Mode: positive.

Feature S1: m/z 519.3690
DOMINANT [over 70%] at m/z 67.0551 [C5H7+],81.0706 [C6H9+],519.3688 [precursor].
MAJOR [30 to 70%] at m/z 55.0552 [C4H7+],69.0708 [C5H9+],79.0550 [C6H7+],81.0343 [C5H5O+],83.0862 [C6H11+],91.0548 [C7H7+],93.0705 [C7H9+],95.0497 [C6H7O+],95.0862 [C7H11+],105.0704 [C8H9+],107.0861 [C8H11+],119.0860 [C9H11+],267.1593 [C15H23O4+],427.3223 [C28H43O3+ loss of C3H8O3],501.3582 [C31H49O5+ loss of H2O].
Result: The ion is C31H51O6+. (p = 0.93). CE 27.5.

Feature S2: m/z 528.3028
DOMINANT [over 70%] at m/z 111.1173 [C8H15+],129.1277 [C8H17O+].
MAJOR [30 to 70%] at m/z 69.0707 [C5H9+],89.0604 [C4H9O2+].
MINOR [10 to 30%] at m/z 57.0344 [C3H5O+],57.0708 [C4H9+],69.0343 [C4H5O+],71.0863 [C5H11+],73.0656 [C4H9O+],85.0291 [C4H5O2+],87.0448 [C4H7O2+],97.0289 [C5H5O2+],115.0396 [C5H7O3+],133.0498 [C5H9O4+],199.1695 [C12H23O2+],217.1801 [C12H25O3+].
TRACE [up to 10%] at m/z 55.0551 [C4H7+],59.0501 [C3H7O+].
Result: Ion C23H46NO12+, likely [M+NH4]+ of C23H42O12; structure open. (p = 0.95). CE 27.5.

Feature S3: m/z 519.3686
DOMINANT [over 70%] at m/z 67.0551 [C5H7+],81.0706 [C6H9+],519.3691 [precursor].
MAJOR [30 to 70%] at m/z 55.0552 [C4H7+],69.0708 [C5H9+],79.0550 [C6H7+],81.0342 [C5H5O+],83.0863 [C6H11+],91.0548 [C7H7+],93.0705 [C7H9+],95.0499 [C6H7O+],95.0861 [C7H11+],105.0704 [C8H9+],107.0860 [C8H11+],109.1017 [C8H13+],119.0859 [C9H11+],121.1014 [C9H13+],501.3574 [C31H49O5+ loss of H2O].
Result: The ion is C31H51O6+. (p = 0.93). CE 27.5.

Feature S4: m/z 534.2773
DOMINANT [over 70%] at m/z 72.0816 [C4H10N+].
MAJOR [30 to 70%] at m/z 86.0971 [C5H12N+],270.1451 [C12H20N3O4+].
MINOR [10 to 30%] at m/z 60.0453 [C2H6NO+],116.0710 [C5H10NO2+],171.0766 [C7H11N2O3+],247.1290 [C10H19N2O5+],288.1556 [C12H22N3O5+].
TRACE [up to 10%] at m/z 55.0552 [C4H7+],70.0660 [C4H8N+],98.0606 [C5H8NO+],143.0816 [C6H11N2O2+],161.0921 [C6H13N2O3+],173.1284 [C8H17N2O2+],185.1652 [C10H21N2O+],189.0871 [C7H13N2O4+],201.1233 [C9H17N2O3+],213.1599 [C11H21N2O2+].
Result: Ion C22H40N5O10+, likely [M+H]+ of C22H39N5O10; structure open. Likely class: Carboxylic acids and derivatives. (p = 0.99). CE 27.5.
Ranked candidates for C22H39N5O10 [M+H]+: CC(C)CC(NC(=O)C(NC(=O)C(NC(=O)C(N)CO)C(C)O)C(C)C)C(=O)NC(CC(=O)O)C(=O)O (in silico), p=0.11; not listed, p=0.89

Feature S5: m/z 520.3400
DOMINANT [over 70%] at m/z 104.1075 [C5H14NO+],184.0734 [C5H15NO4P+].
MAJOR [30 to 70%] at m/z 86.0971 [C5H12N+].
MINOR [10 to 30%] at m/z 60.0817 [C3H10N+],125.0001 [C2H6O4P+],520.3399 [precursor].
TRACE [up to 10%] at m/z 55.0549,56.0503,58.0661,67.0551,69.0706,71.0737,81.0705,95.0861,98.9847 [H4O4P+],258.1107,337.2727,502.3292 [C26H49NO6P+ loss of H2O].
Result: Fragments are those of a lysophosphatidylcholine. Mass fits LPC 18:2, C26H50NO7P, as [M+H]+. CE 27.5.

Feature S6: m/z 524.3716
DOMINANT [over 70%] at m/z 104.1075 [C5H14NO+],184.0735 [C5H15NO4P+].
MAJOR [30 to 70%] at m/z 86.0971 [C5H12N+],125.0001 [C2H6O4P+].
MINOR [10 to 30%] at m/z 60.0817 [C3H10N+],524.3707 [precursor].
TRACE [up to 10%] at m/z 56.0504,57.0708,58.0658,71.0738,71.0863,95.0861,98.9847 [H4O4P+],258.1104,341.3048,506.3615 [C26H53NO6P+ loss of H2O].
Result: Fragments are those of a lysophosphatidylcholine. Mass fits LPC 18:0, C26H54NO7P, as [M+H]+. CE 27.5.

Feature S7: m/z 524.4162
DOMINANT [over 70%] at m/z 103.0395 [C4H7O3+].
MAJOR [30 to 70%] at m/z 57.0708 [C4H9+],71.0864 [C5H11+],89.0604.
MINOR [10 to 30%] at m/z 59.0500 [C3H7O+],85.1019 [C6H13+],87.0447 [C4H7O2+],103.0758 [C5H11O2+],133.0860,147.0652 [C6H11O4+],147.1017 [C7H15O3+].
TRACE [up to 10%] at m/z 131.0706 [C6H11O3+],177.1122,191.0910,235.1177 [C10H19O6+],251.1497 [C11H23O6+],297.1539,299.2947 [C19H39O2+].
Result: Ion C27H58NO8+, likely [M+NH4]+ of C27H54O8; structure open. Likely class: Carboxylic acids and derivatives. (p = 0.98). CE 27.5.
Ranked candidates for C27H54O8 [M+NH4]+: CCCCCCCCCCCCCCCOCCOCCOCCOCCOCCOCC(=O)O, p=0.24; not listed, p=0.76

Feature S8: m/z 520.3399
DOMINANT [over 70%] at m/z 184.0735 [C5H15NO4P+].
MINOR [10 to 30%] at m/z 86.0971 [C5H12N+],125.0001 [C2H6O4P+].
TRACE [up to 10%] at m/z 60.0817 [C3H10N+],71.0738,98.9847,104.1077,502.3344,520.3425 [precursor].
Result: lysophosphatidylcholine; LPC 18:2; C26H50NO7P; [M+H]+. CE 27.5.

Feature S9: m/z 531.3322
DOMINANT [over 70%] at m/z 79.0550 [C6H7+],531.3315 [precursor].
MAJOR [30 to 70%] at m/z 55.0551 [C4H7+],67.0551 [C5H7+],81.0706 [C6H9+],91.0549 [C7H7+],93.0705 [C7H9+],95.0862 [C7H11+],105.0704 [C8H9+],121.1015 [C9H13+],133.1014 [C10H13+],513.3204.
MINOR [10 to 30%] at m/z 83.0863 [C6H11+],97.1018 [C7H13+],107.0859 [C8H11+],119.0858 [C9H11+],131.0857 [C10H11+],439.2842 [C28H39O4+ loss of C3H8O3].
Result: Tentative composition C31H47O7+. (p = 0.77). CE 27.5.

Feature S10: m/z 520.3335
DOMINANT [over 70%] at m/z 89.0604 [C4H9O2+].
MAJOR [30 to 70%] at m/z 133.0862 [C6H13O3+].
MINOR [10 to 30%] at m/z 87.0448 [C4H7O2+],177.1123 [C8H17O4+].
TRACE [up to 10%] at m/z 70.0660,73.0655 [C4H9O+],84.0451,84.0814,86.0972,107.0711,131.0706 [C6H11O3+],175.0969 [C8H15O4+],221.1383 [C10H21O5+],265.1651,283.1763,327.2023,459.2794,503.3073 [C22H47O12+ loss of NH3].
Result: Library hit: undecaethylene glycol; C22H46O12; [M+NH4]+; OCCOCCOCCOCCOCCOCCOCCOCCOCCOCCOCCO. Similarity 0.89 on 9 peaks. CE 27.5.

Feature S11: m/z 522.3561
DOMINANT [over 70%] at m/z 104.1075 [C5H14NO+],184.0735 [C5H15NO4P+].
MAJOR [30 to 70%] at m/z 86.0971 [C5H12N+].
MINOR [10 to 30%] at m/z 60.0817 [C3H10N+],125.0001 [C2H6O4P+],522.3560 [precursor].
TRACE [up to 10%] at m/z 55.0552,56.0504,58.0658,69.0707,71.0738,81.0704,83.0861,95.0861,98.9847 [H4O4P+],258.1112,339.2903,504.3455 [C26H51NO6P+ loss of H2O].
Result: [M+H]+ of LPC 18:1, C26H52NO7P (rule-based lipid annotation). CE 27.5.

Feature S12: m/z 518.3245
DOMINANT [over 70%] at m/z 184.0734 [C5H15NO4P+].
MAJOR [30 to 70%] at m/z 86.0971 [C5H12N+].
MINOR [10 to 30%] at m/z 125.0001 [C2H6O4P+].
TRACE [up to 10%] at m/z 60.0816 [C3H10N+],71.0738,98.9847,104.1074,518.3244 [precursor].
Result: Level 3: LPC 18:3 | C26H48NO7P | [M+H]+. CE 27.5.

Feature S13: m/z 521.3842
DOMINANT [over 70%] at m/z 81.0342 [C5H5O+],267.1594 [C15H23O4+].
MAJOR [30 to 70%] at m/z 55.0551 [C4H7+],69.0707 [C5H9+],81.0706 [C6H9+],83.0862 [C6H11+],193.1226 [C12H17O2+],311.2584 [C19H35O3+].
MINOR [10 to 30%] at m/z 57.0708 [C4H9+],67.0551 [C5H7+],79.0549 [C6H7+],91.0549 [C7H7+],95.0497 [C6H7O+],95.0862 [C7H11+],97.1018 [C7H13+],105.0703 [C8H9+],119.0859 [C9H11+],227.1277 [C12H19O4+].
Result: Ion C31H53O6+, likely [M+H]+ of C31H52O6; structure open. (p = 0.75). CE 27.5.

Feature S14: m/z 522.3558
DOMINANT [over 70%] at m/z 184.0735 [C5H15NO4P+].
MAJOR [30 to 70%] at m/z 86.0971 [C5H12N+].
MINOR [10 to 30%] at m/z 125.0001 [C2H6O4P+].
TRACE [up to 10%] at m/z 60.0817 [C3H10N+],71.0738,98.9846,104.1074,522.3545 [precursor].
Result: Level 3: LPC 18:1 | C26H52NO7P | [M+H]+. CE 27.5.

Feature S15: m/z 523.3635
DOMINANT [over 70%] at m/z 67.0551 [C5H7+],81.0706 [C6H9+],93.0704 [C7H9+],95.0861 [C7H11+],343.2994 [C24H39O+],505.3521 [C30H49O6+ loss of H2O].
MAJOR [30 to 70%] at m/z 55.0551 [C4H7+],69.0708 [C5H9+],79.0549 [C6H7+],81.0342 [C5H5O+],91.0548 [C7H7+],105.0704 [C8H9+],107.0859 [C8H11+],119.0858 [C9H11+],121.1014 [C9H13+],133.1015 [C10H13+],147.1170 [C11H15+],487.3418 [C30H47O5+ loss of 2 H2O].
Result: Formula C30H50O7 ([M+H]+), rings plus double bonds: 6. No structure assigned. CE 27.5.

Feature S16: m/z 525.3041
DOMINANT [over 70%] at m/z 525.3042 [precursor].
MINOR [10 to 30%] at m/z 345.2404 [C20H34NaO3+],347.2561 [C20H36NaO3+].
TRACE [up to 10%] at m/z 55.0551,67.0552,70.0659,79.0552,81.0706,91.0550,93.0706,95.0496,95.0862,105.0703,133.1015,145.1022,203.0532,345.2809,363.2500.
Result: Ion C26H46NaO9+, likely [M+Na]+ of C26H46O9; structure open. (p = 0.94). CE 27.5.

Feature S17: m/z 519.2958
DOMINANT [over 70%] at m/z 81.0706 [C6H9+],95.0862 [C7H11+],105.0705 [C8H9+],109.1016 [C8H13+],119.0860 [C9H11+],519.2964 [precursor].
MAJOR [30 to 70%] at m/z 69.0344 [C4H5O+],69.0706 [C5H9+],85.0291 [C4H5O2+],91.0548 [C7H7+],93.0705 [C7H9+],107.0861 [C8H11+],121.1015 [C9H13+],131.0860 [C10H11+],133.1014 [C10H13+],145.1013 [C11H13+],147.1171 [C11H15+],159.1171 [C12H15+].
Result: The ion is C29H43O8+. (p = 0.99). CE 27.5.

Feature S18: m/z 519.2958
DOMINANT [over 70%] at m/z 81.0706 [C6H9+],95.0862 [C7H11+],105.0705 [C8H9+],109.1016 [C8H13+],119.0860 [C9H11+],519.2964 [precursor].
MAJOR [30 to 70%] at m/z 69.0344 [C4H5O+],69.0706 [C5H9+],85.0291 [C4H5O2+],91.0548 [C7H7+],93.0705 [C7H9+],107.0861 [C8H11+],121.1015 [C9H13+],131.0860 [C10H11+],133.1014 [C10H13+],145.1013 [C11H13+],147.1171 [C11H15+],159.1171 [C12H15+].
Result: The ion is C29H43O8+. (p = 0.99). CE 27.5.

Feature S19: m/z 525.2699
DOMINANT [over 70%] at m/z 67.0551 [C5H7+],79.0550 [C6H7+],81.0706 [C6H9+],91.0549 [C7H7+],93.0705 [C7H9+],111.0446 [C6H7O2+],133.1015 [C10H13+],163.1119 [C11H15O+],525.2685 [precursor].
MAJOR [30 to 70%] at m/z 55.0552 [C4H7+],83.0499 [C5H7O+],105.0703 [C8H9+],107.0497 [C7H7O+],119.0858 [C9H11+],145.1014 [C11H13+],181.1225 [C11H17O2+],191.1069 [C12H15O2+],265.1436 [C15H21O4+].
Result: The ion is C27H41O10+. (p = 0.98). CE 27.5.

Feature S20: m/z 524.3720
DOMINANT [over 70%] at m/z 184.0735 [C5H15NO4P+].
MAJOR [30 to 70%] at m/z 86.0971 [C5H12N+].
MINOR [10 to 30%] at m/z 125.0002 [C2H6O4P+].
TRACE [up to 10%] at m/z 60.0817 [C3H10N+],71.0738,98.9847,104.1076.
Result: [M+H]+ of LPC 18:0, C26H54NO7P (rule-based lipid annotation). CE 27.5.

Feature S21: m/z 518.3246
DOMINANT [over 70%] at m/z 104.1075 [C5H14NO+],184.0735 [C5H15NO4P+].
MAJOR [30 to 70%] at m/z 86.0971 [C5H12N+],125.0001 [C2H6O4P+].
MINOR [10 to 30%] at m/z 60.0817 [C3H10N+],518.3248 [precursor].
TRACE [up to 10%] at m/z 56.0504,58.0658,67.0551,71.0738,79.0550,81.0707,91.0549,93.0705,95.0862,98.9848 [H4O4P+],258.1114,500.3136 [C26H47NO6P+ loss of H2O].
Result: [M+H]+ of LPC 18:3, C26H48NO7P (rule-based lipid annotation). CE 27.5.

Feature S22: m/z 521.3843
DOMINANT [over 70%] at m/z 81.0342 [C5H5O+],267.1591 [C15H23O4+].
MAJOR [30 to 70%] at m/z 55.0551 [C4H7+],67.0551 [C5H7+],69.0707 [C5H9+],81.0706 [C6H9+],83.0862 [C6H11+],93.0705 [C7H9+],95.0861 [C7H11+],163.1121 [C11H15O+],193.1225 [C12H17O2+],227.1279 [C12H19O4+],311.2581 [C19H35O3+],503.3740 [C31H51O5+ loss of H2O],521.3839 [precursor].
MINOR [10 to 30%] at m/z 57.0707 [C4H9+],79.0549 [C6H7+],95.0497 [C6H7O+].
Result: Ion C31H53O6+, likely [M+H]+ of C31H52O6; structure open. (p = 0.75). CE 27.5.

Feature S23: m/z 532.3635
DOMINANT [over 70%] at m/z 83.0862 [C6H11+],147.0442 [C9H7O2+].
MAJOR [30 to 70%] at m/z 55.0551 [C4H7+],67.0551 [C5H7+],81.0706 [C6H9+],95.0861 [C7H11+],251.2007 [C16H27O2+].
MINOR [10 to 30%] at m/z 79.0550 [C6H7+],91.0548 [C7H7+],93.0704 [C7H9+],109.1016 [C8H13+],119.0495 [C8H7O+],121.1014 [C9H13+],123.1170 [C9H15+],133.1013 [C10H13+],135.1170 [C10H15+],215.1796 [C16H23+],233.1899 [C16H25O+].
Result: Ion C31H50NO6+, likely [M+NH4]+ of C31H46O6; structure open. Likely class: Fatty Acyls. (p = 1.00). CE 27.5.

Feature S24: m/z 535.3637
DOMINANT [over 70%] at m/z 67.0551 [C5H7+],79.0549 [C6H7+],81.0706 [C6H9+],93.0705 [C7H9+].
MAJOR [30 to 70%] at m/z 55.0551 [C4H7+],69.0708 [C5H9+],83.0861 [C6H11+],91.0549 [C7H7+],95.0861 [C7H11+],105.0703 [C8H9+],107.0860 [C8H11+],109.1016 [C8H13+],119.0860 [C9H11+],121.1015 [C9H13+],131.0858 [C10H11+],133.1013 [C10H13+],145.1010 [C11H13+],517.3408.
Result: The ion is C31H51O7+. (p = 0.93). CE 27.5.

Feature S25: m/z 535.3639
DOMINANT [over 70%] at m/z 67.0551 [C5H7+],81.0706 [C6H9+].
MAJOR [30 to 70%] at m/z 55.0551 [C4H7+],79.0550 [C6H7+],91.0548 [C7H7+],93.0704 [C7H9+],95.0861 [C7H11+],121.1015 [C9H13+],535.3627 [precursor].
MINOR [10 to 30%] at m/z 69.0707 [C5H9+],105.0704 [C8H9+],107.0860 [C8H11+],109.1015 [C8H13+],111.0444 [C6H7O2+],135.1169 [C10H15+],163.1120 [C11H15O+],283.1544 [C15H23O5+],517.3524 [C31H49O6+ loss of H2O].
Result: The ion is C31H51O7+. (p = 0.93). CE 27.5.

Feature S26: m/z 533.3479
DOMINANT [over 70%] at m/z 93.0705 [C7H9+],227.1281 [C12H19O4+],307.2271 [C19H31O3+].
MAJOR [30 to 70%] at m/z 67.0551 [C5H7+],79.0550 [C6H7+],81.0706 [C6H9+],91.0549 [C7H7+],95.0862 [C7H11+],107.0861 [C8H11+],121.1016 [C9H13+],135.1170 [C10H15+],145.1014 [C11H13+],163.1118 [C11H15O+],233.1902 [C16H25O+],283.1540 [C15H23O5+],515.3376 [C31H47O6+ loss of H2O].
MINOR [10 to 30%] at m/z 105.0705 [C8H9+],215.1800 [C16H23+].
Result: Tentative composition C31H49O7+. (p = 0.89). CE 27.5.

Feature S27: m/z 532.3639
DOMINANT [over 70%] at m/z 147.0441 [C9H7O2+].
MAJOR [30 to 70%] at m/z 67.0551 [C5H7+],81.0706 [C6H9+],95.0861 [C7H11+],251.2008 [C16H27O2+].
MINOR [10 to 30%] at m/z 55.0551 [C4H7+],79.0549 [C6H7+],83.0862 [C6H11+],91.0548 [C7H7+],93.0705 [C7H9+],107.0859 [C8H11+],109.1016 [C8H13+],119.0494 [C8H7O+],121.1015 [C9H13+],165.0548 [C9H9O3+],215.1796 [C16H23+],229.1223 [C15H17O2+],233.1897 [C16H25O+].
Result: Ion C31H50NO6+, likely [M+NH4]+ of C31H46O6; structure open. Likely class: Fatty Acyls. (p = 0.99). CE 27.5.

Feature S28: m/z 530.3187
DOMINANT [over 70%] at m/z 86.0971 [C5H12N+].
MAJOR [30 to 70%] at m/z 72.0816 [C4H10N+],185.1649 [C10H21N2O+],284.1969 [C14H26N3O3+].
MINOR [10 to 30%] at m/z 157.1337 [C8H17N2O+],185.1288 [C9H17N2O2+],213.1599 [C11H21N2O2+].
TRACE [up to 10%] at m/z 55.0552,69.0708,70.0659 [C4H8N+],84.0815,129.1026,245.0452,247.1288 [C10H19N2O5+],318.1656,369.2869,397.2812,530.3262 [precursor].
Result: Ion C24H44N5O8+, likely [M+H]+ of C24H43N5O8; structure open. Likely class: Carboxylic acids and derivatives. (p = 1.00). CE 27.5.

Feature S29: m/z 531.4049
DOMINANT [over 70%] at m/z 67.0551 [C5H7+],81.0706 [C6H9+],531.4045 [precursor].
MAJOR [30 to 70%] at m/z 79.0550 [C6H7+],91.0549 [C7H7+],93.0705 [C7H9+],95.0861 [C7H11+].
MINOR [10 to 30%] at m/z 55.0551 [C4H7+],69.0707 [C5H9+],83.0862 [C6H11+],105.0704 [C8H9+],107.0860 [C8H11+],109.1017 [C8H13+],119.0859 [C9H11+],121.1015 [C9H13+],123.1172 [C9H15+],133.1013 [C10H13+],149.1327 [C11H17+].
Result: The ion is C33H55O5+. (p = 0.99). CE 27.5.

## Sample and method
Organism listed for the study: Lycium chinense
MS platform: Q Exactive
Data set: Reference metabolome of Lycium chinense, several tissues, redundant spectra removed
